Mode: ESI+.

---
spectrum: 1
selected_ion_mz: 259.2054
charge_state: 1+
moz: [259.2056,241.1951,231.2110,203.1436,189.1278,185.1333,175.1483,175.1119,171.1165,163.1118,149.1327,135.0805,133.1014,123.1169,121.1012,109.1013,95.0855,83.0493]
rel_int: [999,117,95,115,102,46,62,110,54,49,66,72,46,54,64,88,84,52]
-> Ion formula C18H27O+; adduct and structure open. Confidence 1.00. It comes off at 9.6 min.

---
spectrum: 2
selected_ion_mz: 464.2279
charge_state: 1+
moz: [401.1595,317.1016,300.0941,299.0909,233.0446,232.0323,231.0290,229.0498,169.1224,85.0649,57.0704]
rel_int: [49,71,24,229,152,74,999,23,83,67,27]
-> C24H34NO8+; most likely C24H30O8 as [M+NH4]+. No structure assigned. Confidence 0.99. It comes off at 9.6 min.
Structure candidates for C24H30O8 [M+NH4]+, most likely first: CCOC(C)(C)C(COc1c2occc2c(OC)c2ccc(=O)oc12)OC(=O)CC(C)C (in silico): 0.22; other: 0.78

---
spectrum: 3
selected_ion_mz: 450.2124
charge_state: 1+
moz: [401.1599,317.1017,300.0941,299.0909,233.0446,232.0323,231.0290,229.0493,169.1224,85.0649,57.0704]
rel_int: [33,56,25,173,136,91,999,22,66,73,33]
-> C23H32NO8+; most likely C23H28O8 as [M+NH4]+. No structure assigned. Confidence 0.97. It comes off at 9.6 min.
Structure candidates for C23H28O8 [M+NH4]+, most likely first: COc1c2ccoc2c(OCC(OC(=O)CC(C)C)C(C)(C)OC)c2oc(=O)ccc12 (in silico): 0.19; other: 0.81

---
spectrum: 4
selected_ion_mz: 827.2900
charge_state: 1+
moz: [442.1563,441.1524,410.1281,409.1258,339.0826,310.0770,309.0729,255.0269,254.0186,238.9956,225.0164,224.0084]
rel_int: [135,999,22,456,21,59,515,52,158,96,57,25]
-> Unknown. It comes off at 9.6 min.

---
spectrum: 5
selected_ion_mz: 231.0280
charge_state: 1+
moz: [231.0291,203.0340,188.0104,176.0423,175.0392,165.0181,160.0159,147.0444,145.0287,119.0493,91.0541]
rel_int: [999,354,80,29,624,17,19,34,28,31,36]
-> Ion formula C12H7O5+; adduct and structure open. Confidence 1.00. It comes off at 9.6 min.

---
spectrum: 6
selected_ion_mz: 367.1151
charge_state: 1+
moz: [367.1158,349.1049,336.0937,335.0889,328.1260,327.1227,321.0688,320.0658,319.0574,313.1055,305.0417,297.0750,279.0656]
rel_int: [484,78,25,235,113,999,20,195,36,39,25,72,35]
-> C19H20NaO6+; most likely C19H20O6 as [M+Na]+. No structure assigned. Confidence 0.94. It comes off at 9.7 min.

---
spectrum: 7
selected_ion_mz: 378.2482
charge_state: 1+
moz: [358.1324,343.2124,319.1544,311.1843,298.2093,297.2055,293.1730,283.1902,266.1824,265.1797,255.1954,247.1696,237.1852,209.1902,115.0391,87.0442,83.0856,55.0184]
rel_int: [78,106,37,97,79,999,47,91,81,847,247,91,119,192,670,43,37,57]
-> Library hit: CCCCCCCCCCC(C(=O)O)C(O)(CCC(=O)OC)C(=O)O; C18H32O7; [M+NH4]+. Branching and double-bond position are not determined by this spectrum. It comes off at 9.7 min.

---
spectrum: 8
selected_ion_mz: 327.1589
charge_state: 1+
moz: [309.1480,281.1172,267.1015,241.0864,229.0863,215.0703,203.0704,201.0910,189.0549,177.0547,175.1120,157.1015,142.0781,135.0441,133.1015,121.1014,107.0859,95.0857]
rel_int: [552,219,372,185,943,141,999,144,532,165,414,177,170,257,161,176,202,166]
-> Ion formula C20H23O4+; adduct and structure open. Confidence 1.00. It comes off at 9.8 min.

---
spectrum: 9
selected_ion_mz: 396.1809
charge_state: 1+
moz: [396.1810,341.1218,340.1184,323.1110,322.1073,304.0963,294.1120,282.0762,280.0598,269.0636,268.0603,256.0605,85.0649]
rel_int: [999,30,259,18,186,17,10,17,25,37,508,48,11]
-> C23H26NO5+; most likely C23H25NO5 as [M+H]+. No structure assigned. Likely class: Quinolines and derivatives. Confidence 0.87. It comes off at 9.8 min.

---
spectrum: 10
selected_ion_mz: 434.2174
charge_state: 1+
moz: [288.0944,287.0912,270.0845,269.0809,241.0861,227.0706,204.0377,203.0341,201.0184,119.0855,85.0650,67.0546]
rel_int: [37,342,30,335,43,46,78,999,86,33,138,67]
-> C23H32NO7+; most likely C23H28O7 as [M+NH4]+. No structure assigned. Confidence 0.99. It comes off at 9.8 min.
Structure candidates for C23H28O7 [M+NH4]+, most likely first: CCOC(C)(C)C(COc1c2occc2cc2ccc(=O)oc12)OC(=O)CC(C)C (in silico): 0.17; other: 0.83

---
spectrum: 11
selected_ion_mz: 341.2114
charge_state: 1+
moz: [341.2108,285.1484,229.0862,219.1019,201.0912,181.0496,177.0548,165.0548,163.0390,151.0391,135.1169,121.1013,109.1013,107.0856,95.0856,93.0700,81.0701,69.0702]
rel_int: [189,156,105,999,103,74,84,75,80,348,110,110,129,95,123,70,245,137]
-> Ion formula C22H29O3+; adduct and structure open. Confidence 1.00. It comes off at 9.8 min.

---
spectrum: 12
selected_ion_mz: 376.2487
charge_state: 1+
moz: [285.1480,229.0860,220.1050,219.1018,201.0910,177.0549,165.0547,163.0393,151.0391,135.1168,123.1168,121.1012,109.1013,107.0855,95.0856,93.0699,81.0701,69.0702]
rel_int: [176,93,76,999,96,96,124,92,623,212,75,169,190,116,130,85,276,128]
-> C22H30O4, [M+NH4]+: 4-hydroxy-3-[(2E,6E)-4-hydroxy-3,7,11-trimethyldodeca-2,6,10-trienyl]benzoic acid or an isomer (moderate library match). CC(C)=CCCC(C)=CCC(O)C(C)=CCc1cc(C(=O)O)ccc1O. It comes off at 9.8 min.

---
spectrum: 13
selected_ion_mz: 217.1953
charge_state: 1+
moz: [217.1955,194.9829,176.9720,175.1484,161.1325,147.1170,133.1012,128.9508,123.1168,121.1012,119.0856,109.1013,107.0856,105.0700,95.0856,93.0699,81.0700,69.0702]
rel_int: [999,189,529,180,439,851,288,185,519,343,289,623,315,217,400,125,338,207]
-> Ion formula C16H25+; adduct and structure open. Confidence 0.94. It comes off at 9.8 min.

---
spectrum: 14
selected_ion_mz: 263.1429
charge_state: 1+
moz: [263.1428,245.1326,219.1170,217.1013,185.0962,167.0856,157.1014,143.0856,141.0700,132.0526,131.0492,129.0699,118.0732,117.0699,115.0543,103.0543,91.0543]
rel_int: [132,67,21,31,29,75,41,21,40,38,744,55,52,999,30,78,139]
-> Ion formula C19H19O+; adduct and structure open. Confidence 1.00. It comes off at 9.8 min.
Structure candidates, most likely first: O=C(C=Cc1ccccc1)CCC=Cc1ccccc1 as [M+H]+ (in silico): 0.15; 5-hydroxy-1,7-diphenylhept-1-en-3-one, O=C(C=Cc1ccccc1)CC(O)CCc1ccccc1 as [M+H-H2O]+: 0.07; other: 0.78

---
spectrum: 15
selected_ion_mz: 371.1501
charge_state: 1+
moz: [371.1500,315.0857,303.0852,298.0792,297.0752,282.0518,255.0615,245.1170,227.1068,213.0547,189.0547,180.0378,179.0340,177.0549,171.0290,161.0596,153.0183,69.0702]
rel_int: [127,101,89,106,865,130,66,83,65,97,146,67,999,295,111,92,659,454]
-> C21H22O6, [M+H]+: 5,7-dihydroxy-2-[4-hydroxy-3-methoxy-5-(3-methylbut-2-enyl)phenyl]-2,3-dihydrochromen-4-one or an isomer (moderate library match). COc1cc(C2CC(=O)c3c(O)cc(O)cc3O2)cc(CC=C(C)C)c1O. It comes off at 9.9 min.

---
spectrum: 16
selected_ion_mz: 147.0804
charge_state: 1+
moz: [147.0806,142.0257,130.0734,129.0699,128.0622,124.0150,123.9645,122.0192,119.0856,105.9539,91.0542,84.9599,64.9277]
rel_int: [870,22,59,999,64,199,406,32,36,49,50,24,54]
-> Ion formula C10H11O+; adduct and structure open. Confidence 1.00. It comes off at 9.9 min.
Structure candidates for C10H10O [M+H]+, most likely first: 2-Tetralone, O=C1CCc2ccccc2C1: 0.15; other: 0.85

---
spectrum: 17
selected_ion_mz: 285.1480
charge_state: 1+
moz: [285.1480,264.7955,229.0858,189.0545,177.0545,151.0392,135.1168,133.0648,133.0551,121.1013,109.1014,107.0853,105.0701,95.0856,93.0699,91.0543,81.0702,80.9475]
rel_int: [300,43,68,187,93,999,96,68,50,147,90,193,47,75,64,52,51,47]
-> Ion formula C18H21O3+; adduct and structure open. Confidence 0.97. It comes off at 9.9 min.

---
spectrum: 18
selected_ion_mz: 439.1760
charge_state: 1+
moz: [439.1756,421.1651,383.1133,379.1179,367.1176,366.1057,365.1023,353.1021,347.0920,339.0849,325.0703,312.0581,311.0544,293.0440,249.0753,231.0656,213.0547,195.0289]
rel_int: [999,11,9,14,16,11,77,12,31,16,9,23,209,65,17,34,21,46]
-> C25H27O7+; most likely C25H26O7 as [M+H]+. No structure assigned. Confidence 0.98. It comes off at 9.9 min.

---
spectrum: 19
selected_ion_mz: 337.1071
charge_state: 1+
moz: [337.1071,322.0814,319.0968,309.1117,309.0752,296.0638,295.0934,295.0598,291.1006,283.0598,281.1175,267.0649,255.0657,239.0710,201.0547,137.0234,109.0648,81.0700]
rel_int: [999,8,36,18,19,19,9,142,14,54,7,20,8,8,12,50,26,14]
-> [M+H]+ of Glabrone (C20H16O5); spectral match. CC1(C)C=Cc2c(ccc(-c3coc4cc(O)ccc4c3=O)c2O)O1. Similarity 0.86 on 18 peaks. It comes off at 9.9 min.

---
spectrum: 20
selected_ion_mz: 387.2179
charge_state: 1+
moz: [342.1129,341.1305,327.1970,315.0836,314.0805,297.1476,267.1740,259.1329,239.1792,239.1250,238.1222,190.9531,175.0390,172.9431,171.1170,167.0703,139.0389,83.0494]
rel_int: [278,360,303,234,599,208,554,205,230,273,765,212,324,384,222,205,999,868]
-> C23H31O5+; most likely C23H30O5 as [M+H]+. No structure assigned. Confidence 0.92. It comes off at 9.9 min.
Structure candidates for C23H30O5 [M+H]+, most likely first: Nordeoxyverrucosidin, COc1cc(=O)oc(C(C)=CC(C)=CC(C)=CC2(C)OC(C)C3(C)OC23)c1C: 0.21; COc1cc(=O)oc(C=CC=CC=CC(C)=CC2(C)CC(C)(O)C(C)O2)c1C (in silico): 0.03; other: 0.76

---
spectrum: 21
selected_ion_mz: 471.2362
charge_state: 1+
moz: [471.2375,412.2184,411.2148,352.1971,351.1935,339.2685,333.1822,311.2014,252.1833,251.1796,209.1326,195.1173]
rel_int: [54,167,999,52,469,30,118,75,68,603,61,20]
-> C25H36NaO7+; most likely C25H36O7 as [M+Na]+. No structure assigned. Confidence 0.98. It comes off at 10.0 min.

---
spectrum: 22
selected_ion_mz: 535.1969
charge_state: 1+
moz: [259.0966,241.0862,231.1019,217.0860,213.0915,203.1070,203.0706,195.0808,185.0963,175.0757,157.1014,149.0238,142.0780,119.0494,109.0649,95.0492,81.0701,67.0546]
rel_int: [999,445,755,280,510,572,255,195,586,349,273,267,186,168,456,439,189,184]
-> Ion formula C30H31O9+; adduct and structure open. Likely class: Naphthopyrans. Confidence 0.98. It comes off at 10.0 min.

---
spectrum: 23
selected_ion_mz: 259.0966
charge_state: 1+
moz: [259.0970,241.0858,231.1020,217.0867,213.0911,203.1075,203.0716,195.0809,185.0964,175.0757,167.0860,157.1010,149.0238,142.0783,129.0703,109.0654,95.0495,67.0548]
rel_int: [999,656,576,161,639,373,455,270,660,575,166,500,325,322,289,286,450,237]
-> Ion formula C15H15O4+; adduct and structure open. Confidence 1.00. Co-elutes with scan 22, which gives this ion as a fragment: possibly formed in the source. It comes off at 10.0 min.

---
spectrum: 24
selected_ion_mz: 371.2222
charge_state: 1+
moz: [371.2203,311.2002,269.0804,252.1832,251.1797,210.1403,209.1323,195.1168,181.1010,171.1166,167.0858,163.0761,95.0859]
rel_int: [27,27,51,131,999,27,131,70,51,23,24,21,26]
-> Ion formula C23H31O4+; adduct and structure open. Confidence 1.00. It comes off at 10.0 min.

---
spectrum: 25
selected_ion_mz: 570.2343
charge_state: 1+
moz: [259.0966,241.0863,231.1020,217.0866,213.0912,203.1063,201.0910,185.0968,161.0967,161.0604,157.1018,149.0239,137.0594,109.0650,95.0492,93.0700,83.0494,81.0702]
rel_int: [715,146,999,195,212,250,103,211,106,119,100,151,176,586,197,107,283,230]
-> C30H36NO10+; most likely C30H32O10 as [M+NH4]+. No structure assigned. Confidence 0.96. It comes off at 10.0 min.
Structure candidates for C30H32O10 [M+NH4]+, most likely first: CC(C)=CC(O)C12OC1C(=O)C1=C(C2=O)C2OC(C)C1C1C(C)OC=C3C(=O)C4(C(O)C=C(C)C)OC4C(=O)C321: 0.30; CC(C)=CC(O)C12OC1C(=O)C1=C(C2=O)C2C(C)OC1C13C(=O)C4(C(O)C=C(C)C)OC4C(=O)C1=COC(C)C23: 0.15; CC(C)=CC(O)C12OC1C(=O)C1=C(C2=O)C2C(C)OC1C13C(=O)C4OC4(C(O)C=C(C)C)C(=O)C1=COC(C)C23 (in silico): 0.03; other: 0.52

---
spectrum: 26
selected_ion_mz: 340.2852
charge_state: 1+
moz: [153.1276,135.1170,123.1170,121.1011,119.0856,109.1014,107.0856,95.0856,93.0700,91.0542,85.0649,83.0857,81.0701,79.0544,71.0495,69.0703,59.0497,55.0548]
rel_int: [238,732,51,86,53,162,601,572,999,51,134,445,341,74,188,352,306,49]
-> C20H38NO3+; most likely C20H34O3 as [M+NH4]+. No structure assigned. Confidence 0.94. It comes off at 10.0 min.

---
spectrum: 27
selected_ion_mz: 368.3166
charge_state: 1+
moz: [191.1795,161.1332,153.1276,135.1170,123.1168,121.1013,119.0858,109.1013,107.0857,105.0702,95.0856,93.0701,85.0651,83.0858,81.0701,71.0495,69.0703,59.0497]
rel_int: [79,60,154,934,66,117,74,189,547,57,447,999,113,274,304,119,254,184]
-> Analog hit: FA 18:1;O | [M+CH3CN+H]+ | delta +28.0313 | +C2H4. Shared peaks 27, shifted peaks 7. So [M+CH3CN+H]+ of C20H38O3. Treat the relationship as a lead only. It comes off at 10.0 min.

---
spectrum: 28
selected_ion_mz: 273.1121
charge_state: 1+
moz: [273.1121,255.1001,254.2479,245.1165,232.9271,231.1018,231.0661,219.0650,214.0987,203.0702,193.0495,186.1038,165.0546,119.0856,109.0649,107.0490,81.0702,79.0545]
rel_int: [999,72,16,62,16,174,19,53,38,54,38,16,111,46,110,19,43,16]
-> Ion formula C16H17O4+; adduct and structure open. Confidence 0.99. It comes off at 10.0 min.

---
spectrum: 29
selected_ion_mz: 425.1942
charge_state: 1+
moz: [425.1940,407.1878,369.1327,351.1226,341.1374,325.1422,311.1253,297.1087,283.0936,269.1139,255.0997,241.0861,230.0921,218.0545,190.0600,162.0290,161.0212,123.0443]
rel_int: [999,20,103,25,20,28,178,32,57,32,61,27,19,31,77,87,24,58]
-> C23H30NaO6+; most likely C23H30O6 as [M+Na]+. No structure assigned. Confidence 0.98. It comes off at 10.0 min.
Structure candidates for C23H30O6 [M+Na]+, most likely first: COc1cc(=O)oc(C2(C)OC2C(C)=CC(C)=CC2(C)OC(C)C3(C)OC23)c1C: 0.08; COc1cc(=O)oc(C(C)=CC(C)=CC(C)=CC2(CO)OC(C)C3(C)OC23)c1C (in silico): 0.04; Citreoviridin, COc1cc(=O)oc(C=CC=CC=CC(C)=CC2(C)OC(C)C(C)(O)C2O)c1C: 0.04; COc1cc(=O)oc(C(C)=CC(C)=CC2(C)OC2C2(C)OC(C)C3(C)OC32)c1C (in silico): 0.03; other: 0.81

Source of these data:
Mass spectrometer: Q-Exactive plus
Study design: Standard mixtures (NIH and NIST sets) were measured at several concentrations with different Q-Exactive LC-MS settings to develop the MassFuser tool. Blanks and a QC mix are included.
This injection: material: NIH standard mixture; method: MS1 resolution 17K, TOP4; dose: concentration level 1; run type: standard
Study: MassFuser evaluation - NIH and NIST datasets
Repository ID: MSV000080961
